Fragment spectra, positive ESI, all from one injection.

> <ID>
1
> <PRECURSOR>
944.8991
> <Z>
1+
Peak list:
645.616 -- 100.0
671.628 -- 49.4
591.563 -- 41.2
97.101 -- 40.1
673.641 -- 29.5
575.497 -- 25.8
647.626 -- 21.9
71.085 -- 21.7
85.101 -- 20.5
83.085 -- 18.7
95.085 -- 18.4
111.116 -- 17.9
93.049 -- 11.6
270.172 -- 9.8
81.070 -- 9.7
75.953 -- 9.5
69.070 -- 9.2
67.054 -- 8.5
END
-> Tentative composition C61H118NO5+.
Peak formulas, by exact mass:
- 67.054 C5H7+
- 69.070 C5H9+
- 71.085 C5H11+
- 81.070 C6H9+
- 83.085 C6H11+
- 85.101 C6H13+
- 95.085 C7H11+
- 97.101 C7H13+
- 111.116 C8H15+
- 645.616 C43H81O3+

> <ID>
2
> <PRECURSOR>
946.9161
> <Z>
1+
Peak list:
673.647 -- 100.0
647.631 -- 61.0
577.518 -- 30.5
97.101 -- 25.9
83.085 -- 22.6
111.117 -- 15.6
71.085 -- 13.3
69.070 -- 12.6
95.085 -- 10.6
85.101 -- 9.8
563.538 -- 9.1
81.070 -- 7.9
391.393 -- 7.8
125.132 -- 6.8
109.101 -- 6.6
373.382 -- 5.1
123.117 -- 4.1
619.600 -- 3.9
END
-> Tentative composition C61H120NO5+.
Peak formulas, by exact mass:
- 69.070 C5H9+
- 71.085 C5H11+
- 81.070 C6H9+
- 83.085 C6H11+
- 85.101 C6H13+
- 95.085 C7H11+
- 97.101 C7H13+
- 109.101 C8H13+
- 111.117 C8H15+
- 123.117 C9H15+
- 125.132 C9H17+
- 373.382 C27H49+
- 391.393 C27H51O+
- 563.538 C37H71O3+
- 577.518 C37H69O4+
- 647.631 C43H83O3+
- 673.647 C45H85O3+

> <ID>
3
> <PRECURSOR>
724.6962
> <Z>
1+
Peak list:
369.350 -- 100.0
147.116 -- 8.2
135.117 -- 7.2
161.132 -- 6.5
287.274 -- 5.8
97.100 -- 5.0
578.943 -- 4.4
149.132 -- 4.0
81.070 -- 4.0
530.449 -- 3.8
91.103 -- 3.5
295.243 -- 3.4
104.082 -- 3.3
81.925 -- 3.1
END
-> Level 3: CE 22:1 | C49H86O2 | [M+NH4]+.
Peak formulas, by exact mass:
- 97.100 C7H13+
- 135.117 C10H15+
- 147.116 C11H15+
- 149.132 C11H17+
- 161.132 C12H17+
- 369.350 C27H45+

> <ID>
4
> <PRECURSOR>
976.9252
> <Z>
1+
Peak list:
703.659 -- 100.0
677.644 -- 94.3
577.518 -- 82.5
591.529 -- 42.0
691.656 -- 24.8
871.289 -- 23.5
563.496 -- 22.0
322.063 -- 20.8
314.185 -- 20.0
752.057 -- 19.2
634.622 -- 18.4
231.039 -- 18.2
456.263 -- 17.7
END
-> The ion is C62H122NO6+. Class: Glycerolipids. Estimated probability 1.00.
Peak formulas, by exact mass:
- 577.518 C37H69O4+
- 677.644 C44H85O4+
- 691.656 C45H87O4+
- 703.659 C46H87O4+

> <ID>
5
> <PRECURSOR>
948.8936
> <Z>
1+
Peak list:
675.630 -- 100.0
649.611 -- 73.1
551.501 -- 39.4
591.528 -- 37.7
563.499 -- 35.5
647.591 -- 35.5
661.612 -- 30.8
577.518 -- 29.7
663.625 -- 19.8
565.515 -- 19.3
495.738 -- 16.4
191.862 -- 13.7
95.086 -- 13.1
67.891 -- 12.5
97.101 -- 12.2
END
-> triacylglycerol; TG 57:1; C60H114O6; [M+NH4]+.
Peak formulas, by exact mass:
- 95.086 C7H11+
- 97.101 C7H13+
- 551.501 C35H67O4+
- 563.499 C36H67O4+
- 565.515 C36H69O4+
- 577.518 C37H69O4+
- 649.611 C42H81O4+
- 661.612 C43H81O4+
- 663.625 C43H83O4+
- 675.630 C44H83O4+

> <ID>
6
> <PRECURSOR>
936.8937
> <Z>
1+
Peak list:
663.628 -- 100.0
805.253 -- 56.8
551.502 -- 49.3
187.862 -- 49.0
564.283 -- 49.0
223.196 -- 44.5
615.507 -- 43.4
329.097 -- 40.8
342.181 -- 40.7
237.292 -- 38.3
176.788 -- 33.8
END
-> Level 3: TG 56:0 | C59H114O6 | [M+NH4]+.
Peak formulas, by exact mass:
- 551.502 C35H67O4+
- 663.628 C43H83O4+

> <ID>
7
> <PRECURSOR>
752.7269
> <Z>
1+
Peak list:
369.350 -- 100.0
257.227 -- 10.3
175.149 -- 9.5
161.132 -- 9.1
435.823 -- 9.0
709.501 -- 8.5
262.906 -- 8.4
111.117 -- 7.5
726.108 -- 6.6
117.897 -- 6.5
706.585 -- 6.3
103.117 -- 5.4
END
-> CE 24:1, C51H90O2, [M+NH4]+; cholesteryl ester by its class-specific fragments.
Peak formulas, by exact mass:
- 111.117 C8H15+
- 161.132 C12H17+
- 257.227 C19H29+
- 369.350 C27H45+

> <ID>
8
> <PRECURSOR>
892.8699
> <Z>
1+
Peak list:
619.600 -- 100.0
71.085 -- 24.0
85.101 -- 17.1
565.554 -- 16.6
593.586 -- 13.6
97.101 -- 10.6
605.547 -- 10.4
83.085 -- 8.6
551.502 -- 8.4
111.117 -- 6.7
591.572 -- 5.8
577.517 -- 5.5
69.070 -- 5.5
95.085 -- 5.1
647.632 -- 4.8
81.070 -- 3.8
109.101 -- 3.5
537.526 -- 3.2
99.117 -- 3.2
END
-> Tentative composition C57H114NO5+.
Peak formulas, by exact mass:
- 69.070 C5H9+
- 71.085 C5H11+
- 83.085 C6H11+
- 85.101 C6H13+
- 95.085 C7H11+
- 97.101 C7H13+
- 111.117 C8H15+
- 551.502 C35H67O4+
- 565.554 C37H73O3+
- 591.572 C39H75O3+
- 593.586 C39H77O3+
- 619.600 C41H79O3+
- 647.632 C43H83O3+

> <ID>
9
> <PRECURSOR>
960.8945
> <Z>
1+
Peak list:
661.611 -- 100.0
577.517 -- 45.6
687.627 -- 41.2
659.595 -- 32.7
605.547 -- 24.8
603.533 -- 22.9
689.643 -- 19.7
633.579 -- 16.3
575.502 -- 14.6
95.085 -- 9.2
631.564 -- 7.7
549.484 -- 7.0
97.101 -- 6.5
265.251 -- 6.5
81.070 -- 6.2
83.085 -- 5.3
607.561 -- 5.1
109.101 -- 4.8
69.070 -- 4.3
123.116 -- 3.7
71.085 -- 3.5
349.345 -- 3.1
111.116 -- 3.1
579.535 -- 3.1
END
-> Level 3: TG 58:2 | C61H114O6 | [M+NH4]+.
Peak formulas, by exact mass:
- 69.070 C5H9+
- 81.070 C6H9+
- 83.085 C6H11+
- 95.085 C7H11+
- 97.101 C7H13+
- 109.101 C8H13+
- 265.251 C18H33O+
- 549.484 C35H65O4+
- 575.502 C37H67O4+
- 577.517 C37H69O4+
- 603.533 C39H71O4+
- 605.547 C39H73O4+
- 607.561 C39H75O4+
- 631.564 C41H75O4+
- 633.579 C41H77O4+
- 659.595 C43H79O4+
- 661.611 C43H81O4+
- 687.627 C45H83O4+
- 689.643 C45H85O4+

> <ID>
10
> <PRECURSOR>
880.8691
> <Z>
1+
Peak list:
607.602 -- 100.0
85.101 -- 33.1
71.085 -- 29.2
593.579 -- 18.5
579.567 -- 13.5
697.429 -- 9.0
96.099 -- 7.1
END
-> Ion C56H114NO5+, likely [M+NH4]+ of C56H110O5; structure open. Estimated probability 1.00.
Peak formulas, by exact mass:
- 71.085 C5H11+
- 85.101 C6H13+
- 579.567 C38H75O3+
- 607.602 C40H79O3+

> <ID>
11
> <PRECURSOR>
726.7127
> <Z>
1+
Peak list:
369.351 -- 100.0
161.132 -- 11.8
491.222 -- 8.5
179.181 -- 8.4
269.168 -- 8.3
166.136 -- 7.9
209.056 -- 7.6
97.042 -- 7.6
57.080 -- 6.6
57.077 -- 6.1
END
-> CE 22:0, C49H88O2, [M+NH4]+; cholesteryl ester by its class-specific fragments. Branching and the place of the chain on the backbone are not determined.
Peak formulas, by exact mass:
- 161.132 C12H17+
- 369.351 C27H45+

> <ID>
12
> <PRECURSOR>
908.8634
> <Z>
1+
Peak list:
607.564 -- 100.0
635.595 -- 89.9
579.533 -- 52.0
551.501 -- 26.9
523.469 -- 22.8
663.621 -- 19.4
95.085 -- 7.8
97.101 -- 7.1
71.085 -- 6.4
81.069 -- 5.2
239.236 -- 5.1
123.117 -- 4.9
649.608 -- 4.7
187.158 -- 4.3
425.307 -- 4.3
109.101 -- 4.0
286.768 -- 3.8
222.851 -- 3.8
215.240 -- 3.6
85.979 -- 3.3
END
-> [M+NH4]+ of TG 54:0, C57H110O6 (rule-based lipid annotation).
Peak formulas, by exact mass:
- 71.085 C5H11+
- 81.069 C6H9+
- 95.085 C7H11+
- 97.101 C7H13+
- 109.101 C8H13+
- 123.117 C9H15+
- 239.236 C16H31O+
- 523.469 C33H63O4+
- 551.501 C35H67O4+
- 579.533 C37H71O4+
- 607.564 C39H75O4+
- 635.595 C41H79O4+
- 649.608 C42H81O4+

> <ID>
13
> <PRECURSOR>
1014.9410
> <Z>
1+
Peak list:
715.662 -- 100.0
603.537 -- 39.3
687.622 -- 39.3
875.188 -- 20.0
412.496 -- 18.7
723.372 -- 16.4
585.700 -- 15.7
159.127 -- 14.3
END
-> triacylglycerol; TG 62:3; C65H120O6; [M+NH4]+.

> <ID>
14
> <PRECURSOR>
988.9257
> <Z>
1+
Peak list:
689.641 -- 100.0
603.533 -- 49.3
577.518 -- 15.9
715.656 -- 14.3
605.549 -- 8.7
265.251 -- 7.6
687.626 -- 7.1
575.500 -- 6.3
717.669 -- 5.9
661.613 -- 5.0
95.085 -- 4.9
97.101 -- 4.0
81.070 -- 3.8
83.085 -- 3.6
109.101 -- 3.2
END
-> triacylglycerol; TG 60:2; C63H118O6; [M+NH4]+.
Peak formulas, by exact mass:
- 95.085 C7H11+
- 97.101 C7H13+
- 265.251 C18H33O+
- 575.500 C37H67O4+
- 577.518 C37H69O4+
- 603.533 C39H71O4+
- 605.549 C39H73O4+
- 661.613 C43H81O4+
- 687.626 C45H83O4+
- 689.641 C45H85O4+
- 715.656 C47H87O4+

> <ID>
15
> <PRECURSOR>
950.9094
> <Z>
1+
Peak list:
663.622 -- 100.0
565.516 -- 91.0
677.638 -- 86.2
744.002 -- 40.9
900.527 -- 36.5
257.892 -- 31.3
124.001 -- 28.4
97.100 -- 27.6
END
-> [M+NH4]+ of TG 57:0, C60H116O6 (rule-based lipid annotation). Only the total of carbons and double bonds is known.
Peak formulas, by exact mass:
- 97.100 C7H13+
- 565.516 C36H69O4+

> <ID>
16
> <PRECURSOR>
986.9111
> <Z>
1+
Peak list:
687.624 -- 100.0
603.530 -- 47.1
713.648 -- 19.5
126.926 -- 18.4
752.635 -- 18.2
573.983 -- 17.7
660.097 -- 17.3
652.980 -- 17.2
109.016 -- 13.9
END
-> triacylglycerol; TG 60:3; C63H116O6; [M+NH4]+.
Peak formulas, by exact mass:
- 109.016 C5H3NO2+•
- 603.530 C39H71O4+
- 687.624 C45H83O4+

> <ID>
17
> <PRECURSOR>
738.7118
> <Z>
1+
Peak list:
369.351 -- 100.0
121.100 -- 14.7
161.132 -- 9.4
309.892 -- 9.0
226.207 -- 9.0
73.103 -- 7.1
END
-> Level 3: CE 23:1 | C50H88O2 | [M+NH4]+.
Peak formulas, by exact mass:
- 121.100 C9H13+
- 161.132 C12H17+
- 369.351 C27H45+

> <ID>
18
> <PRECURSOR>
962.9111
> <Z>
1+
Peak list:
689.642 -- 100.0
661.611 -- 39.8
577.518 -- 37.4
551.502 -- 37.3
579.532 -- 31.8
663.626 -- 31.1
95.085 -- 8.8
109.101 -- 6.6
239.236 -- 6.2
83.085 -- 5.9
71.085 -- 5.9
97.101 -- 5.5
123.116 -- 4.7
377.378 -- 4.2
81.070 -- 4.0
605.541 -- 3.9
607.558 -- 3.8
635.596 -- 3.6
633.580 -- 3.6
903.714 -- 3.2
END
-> [M+NH4]+ of TG 58:1, C61H116O6 (rule-based lipid annotation).
Peak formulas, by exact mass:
- 71.085 C5H11+
- 83.085 C6H11+
- 95.085 C7H11+
- 97.101 C7H13+
- 109.101 C8H13+
- 123.116 C9H15+
- 239.236 C16H31O+
- 377.378 C26H49O+
- 551.502 C35H67O4+
- 577.518 C37H69O4+
- 579.532 C37H71O4+
- 661.611 C43H81O4+
- 663.626 C43H83O4+
- 689.642 C45H85O4+

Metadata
Source: Homo sapiens
Instrument: Thermo Q Exactive Orbitrap
Study design: Lipidomics of CWR22res prostate cancer cells comparing empty-vector control with THEM6 overexpression. Part of a study of how THEM6 shapes lipid remodelling, especially ether lipids, in castration-resistant prostate cancer. Each line was run in three biological replicates with three injection sets.
Preparation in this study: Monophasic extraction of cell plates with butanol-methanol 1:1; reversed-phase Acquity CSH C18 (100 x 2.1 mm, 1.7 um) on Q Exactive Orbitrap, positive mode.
Strain: CWR22res
Material: prostate cancer cells
Genotype: THEM6 overexpression
Extract: butanol-methanol 1:1
Project: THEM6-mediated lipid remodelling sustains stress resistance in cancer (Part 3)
